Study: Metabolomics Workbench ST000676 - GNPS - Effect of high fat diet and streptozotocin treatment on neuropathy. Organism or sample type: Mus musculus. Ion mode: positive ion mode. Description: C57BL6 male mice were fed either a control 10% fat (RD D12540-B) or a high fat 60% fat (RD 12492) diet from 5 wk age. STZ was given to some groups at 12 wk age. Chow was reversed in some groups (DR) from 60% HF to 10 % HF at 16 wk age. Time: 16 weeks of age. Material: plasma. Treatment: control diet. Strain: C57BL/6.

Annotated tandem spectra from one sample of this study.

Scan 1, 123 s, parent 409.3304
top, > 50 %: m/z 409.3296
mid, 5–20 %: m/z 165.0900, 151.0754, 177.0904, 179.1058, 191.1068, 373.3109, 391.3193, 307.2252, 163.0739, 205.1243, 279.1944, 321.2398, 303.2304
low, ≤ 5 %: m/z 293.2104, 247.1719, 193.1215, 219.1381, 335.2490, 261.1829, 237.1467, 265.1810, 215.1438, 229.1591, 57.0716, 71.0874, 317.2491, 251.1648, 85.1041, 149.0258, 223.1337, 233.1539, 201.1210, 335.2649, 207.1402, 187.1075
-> C25H45O4+ fits the precursor and fragments; [M+H]+ of C25H44O4. Structure not assigned.
Peaks: m/z 151.0754 C9H11O2+; m/z 165.0900 C10H13O2+; m/z 177.0904 C11H13O2+; m/z 179.1058 C11H15O2+; m/z 191.1068 C12H15O2+; m/z 193.1215 C12H17O2+; m/z 215.1438 C15H19O+ (loss of C10H26O3); m/z 219.1381 C14H19O2+ (loss of C11H26O2); m/z 223.1337 C13H19O3+ (loss of C12H26O); m/z 237.1467 C14H21O3+ (loss of C11H24O); m/z 251.1648 C15H23O3+ (loss of C10H22O); m/z 265.1810 C16H25O3+ (loss of C9H20O); m/z 279.1944 C17H27O3+ (loss of C8H18O); m/z 293.2104 C18H29O3+ (loss of C7H16O); m/z 307.2252 C19H31O3+ (loss of C6H14O); m/z 321.2398 C20H33O3+ (loss of C5H12O); m/z 373.3109 C25H41O2+ (loss of 2 H2O); m/z 391.3193 C25H43O3+ (loss of H2O); m/z 409.3296 precursor

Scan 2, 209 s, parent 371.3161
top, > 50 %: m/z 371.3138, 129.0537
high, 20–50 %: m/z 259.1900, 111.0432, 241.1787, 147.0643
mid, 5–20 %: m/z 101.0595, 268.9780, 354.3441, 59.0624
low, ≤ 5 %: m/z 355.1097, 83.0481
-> Composition C22H43O4+; not identified further. (p = 1.00).
Peaks: m/z 83.0481 C5H7O+; m/z 101.0595 C5H9O2+; m/z 111.0432 C6H7O2+; m/z 129.0537 C6H9O3+; m/z 147.0643 C6H11O4+; m/z 241.1787 C14H25O3+ (loss of C8H18O); m/z 259.1900 C14H27O4+ (loss of C8H16); m/z 371.3138 precursor

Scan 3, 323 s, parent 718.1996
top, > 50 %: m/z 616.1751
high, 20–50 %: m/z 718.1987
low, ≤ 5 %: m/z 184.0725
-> No confident match or formula.

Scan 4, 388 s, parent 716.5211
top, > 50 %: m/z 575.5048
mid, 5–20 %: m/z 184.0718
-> Composition C39H75NO8P+; not identified further. Likely class: Glycerophospholipids. (p = 0.99).
Peaks: m/z 184.0718 C5H15NO4P+; m/z 575.5048 C37H67O4+ (loss of C2H8NO4P)

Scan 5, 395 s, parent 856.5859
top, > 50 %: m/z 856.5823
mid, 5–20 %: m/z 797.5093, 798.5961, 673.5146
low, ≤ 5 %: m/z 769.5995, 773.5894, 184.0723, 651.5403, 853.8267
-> Likely formula C48H84NO8P ([M+Na]+, ion C48H84NNaO8P+). (p = 0.90).
Peaks: m/z 797.5093 C45H75NaO8P+ (loss of C3H9N); m/z 856.5823 precursor

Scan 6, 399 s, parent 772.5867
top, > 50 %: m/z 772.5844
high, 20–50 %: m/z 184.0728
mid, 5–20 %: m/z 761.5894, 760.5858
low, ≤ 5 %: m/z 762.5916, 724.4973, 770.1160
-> Tentative composition C43H83NO8P+. (p = 0.58).
Peaks: m/z 184.0728 C5H15NO4P+; m/z 772.5844 precursor

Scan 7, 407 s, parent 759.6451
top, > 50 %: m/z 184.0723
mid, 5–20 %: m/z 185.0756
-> Lipid SM 38:1;O2 (C43H87N2O6P, [M+H]+); chains and positions are not fixed. (p = 1.00).
Peaks: m/z 184.0723 C5H15NO4P+

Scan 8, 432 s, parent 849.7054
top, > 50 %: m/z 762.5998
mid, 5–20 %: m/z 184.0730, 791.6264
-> Composition C47H98N2O8P+; not identified further. (p = 0.96).
Peaks: m/z 184.0730 C5H15NO4P+; m/z 762.5998 C42H85NO8P+ (loss of C5H13N); m/z 791.6264 C43H88N2O8P+ (loss of C4H10)

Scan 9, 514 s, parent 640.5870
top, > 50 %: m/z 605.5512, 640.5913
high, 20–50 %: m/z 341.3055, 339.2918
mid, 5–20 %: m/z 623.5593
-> Composition C39H78NO5+; not identified further. (p = 1.00).
Peaks: m/z 339.2918 C24H37N+•; m/z 341.3055 C21H41O3+; m/z 605.5512 C39H73O4+ (loss of H2O + NH3); m/z 623.5593 C39H75O5+ (loss of NH3); m/z 640.5913 precursor

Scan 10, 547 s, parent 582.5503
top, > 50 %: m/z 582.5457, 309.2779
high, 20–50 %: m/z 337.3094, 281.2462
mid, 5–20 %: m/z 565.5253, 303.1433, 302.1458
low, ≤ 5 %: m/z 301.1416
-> Likely formula C36H68O4 ([M+NH4]+, ion C36H72NO4+). (p = 0.98).
Peaks: m/z 281.2462 C18H33O2+; m/z 309.2779 C20H37O2+; m/z 337.3094 C22H41O2+; m/z 582.5457 precursor

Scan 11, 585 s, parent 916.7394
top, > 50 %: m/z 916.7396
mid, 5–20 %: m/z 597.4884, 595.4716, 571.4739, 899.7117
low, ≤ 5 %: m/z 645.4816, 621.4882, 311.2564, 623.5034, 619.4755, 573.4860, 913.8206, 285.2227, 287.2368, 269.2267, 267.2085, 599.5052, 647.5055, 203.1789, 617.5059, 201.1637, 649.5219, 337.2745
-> Composition C59H98NO6+; not identified further. (p = 0.99).
Peaks: m/z 201.1637 C15H21+; m/z 203.1789 C15H23+; m/z 267.2085 C20H27+; m/z 269.2267 C20H29+; m/z 285.2227 C20H29O+; m/z 287.2368 C20H31O+; m/z 311.2564 C19H35O3+; m/z 337.2745 C21H37O3+; m/z 573.4860 C37H65O4+; m/z 595.4716 C39H63O4+; m/z 597.4884 C39H65O4+; m/z 621.4882 C41H65O4+; m/z 623.5034 C41H67O4+; m/z 647.5055 C43H67O4+; m/z 649.5219 C43H69O4+; m/z 899.7117 C59H95O6+ (loss of NH3); m/z 916.7396 precursor

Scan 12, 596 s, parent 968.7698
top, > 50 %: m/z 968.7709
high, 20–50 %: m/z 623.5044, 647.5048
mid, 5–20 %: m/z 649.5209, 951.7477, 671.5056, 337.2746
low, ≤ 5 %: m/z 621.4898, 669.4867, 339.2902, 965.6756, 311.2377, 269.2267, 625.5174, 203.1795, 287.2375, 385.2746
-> Composition C63H102NO6+; not identified further. (p = 1.00).
Peaks: m/z 203.1795 C15H23+; m/z 269.2267 C20H29+; m/z 287.2375 C20H31O+; m/z 311.2377 C22H31O+; m/z 337.2746 C21H37O3+; m/z 339.2902 C21H39O3+; m/z 385.2746 C25H37O3+; m/z 623.5044 C41H67O4+; m/z 625.5174 C41H69O4+; m/z 647.5048 C43H67O4+; m/z 669.4867 C45H65O4+; m/z 671.5056 C45H67O4+; m/z 951.7477 C63H99O6+ (loss of NH3); m/z 968.7709 precursor
